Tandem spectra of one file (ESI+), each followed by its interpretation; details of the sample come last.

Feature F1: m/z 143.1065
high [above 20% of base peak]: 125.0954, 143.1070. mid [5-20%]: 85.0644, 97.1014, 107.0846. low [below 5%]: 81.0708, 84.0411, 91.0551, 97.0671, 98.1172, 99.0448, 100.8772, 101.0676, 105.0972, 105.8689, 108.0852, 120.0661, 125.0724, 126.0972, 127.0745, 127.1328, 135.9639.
Likely formula C8H14O2 ([M+H]+, ion C8H15O2+). Class: Lactones. Confidence 0.91. Eluted at 79 s.
Ranked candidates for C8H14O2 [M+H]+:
CCCC1CCCC(=O)O1: 20%
gamma-Octanolactone, CCCCC1CCC(=O)O1: 12%
something else: 68%
Annotated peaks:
85.0644 C5H9O+ (loss of C3H6O)
91.0551 C7H7+ (loss of CH8O2)
97.1014 C7H13+ (loss of CH2O2)
107.0846 C8H11+ (loss of 2 H2O)
125.0954 C8H13O+ (loss of H2O)
143.1070 precursor

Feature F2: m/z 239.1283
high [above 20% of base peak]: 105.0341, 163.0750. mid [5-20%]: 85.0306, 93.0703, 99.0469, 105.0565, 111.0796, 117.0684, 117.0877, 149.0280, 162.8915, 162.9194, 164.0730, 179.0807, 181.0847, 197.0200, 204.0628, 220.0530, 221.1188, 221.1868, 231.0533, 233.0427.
Likely formula C13H18O4 ([M+H]+, ion C13H19O4+). Class: Benzene and substituted derivatives. Confidence 0.93. Eluted at 91 s.
Ranked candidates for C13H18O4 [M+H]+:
1-(2-hydroxypropoxy)propan-2-yl benzoate, CC(O)COCC(C)OC(=O)c1ccccc1: 38%
1-(1-hydroxypropan-2-yloxy)propan-2-yl benzoate, CC(CO)OCC(C)OC(=O)c1ccccc1: 6%
something else: 56%
Annotated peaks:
93.0703 C7H9+
105.0341 C7H5O+
111.0796 C7H11O+
163.0750 C10H11O2+ (loss of C3H8O2)

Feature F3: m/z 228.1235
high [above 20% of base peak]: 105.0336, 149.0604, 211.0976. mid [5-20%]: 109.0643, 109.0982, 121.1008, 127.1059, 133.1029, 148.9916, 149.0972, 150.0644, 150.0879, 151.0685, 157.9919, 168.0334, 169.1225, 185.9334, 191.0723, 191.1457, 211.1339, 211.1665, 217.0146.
Ion formula C11H18NO4+; adduct and structure open. Confidence 0.98. Eluted at 70 s.
Annotated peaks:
105.0336 C7H5O+
109.0643 C7H9O+
121.1008 C9H13+
149.0604 C9H9O2+ (loss of C2H9NO2)
169.1225 C10H17O2+ (loss of CHNO2)
211.0976 C11H15O4+ (loss of NH3)

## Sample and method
Organism or sample type: Homo sapiens
Instrument: maXis
Preparation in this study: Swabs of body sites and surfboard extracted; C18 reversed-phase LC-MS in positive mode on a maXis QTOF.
Material: skin swab: Eye
Method: C18 reversed phase, positive mode, maXis
Title: Surferbiome Ireland
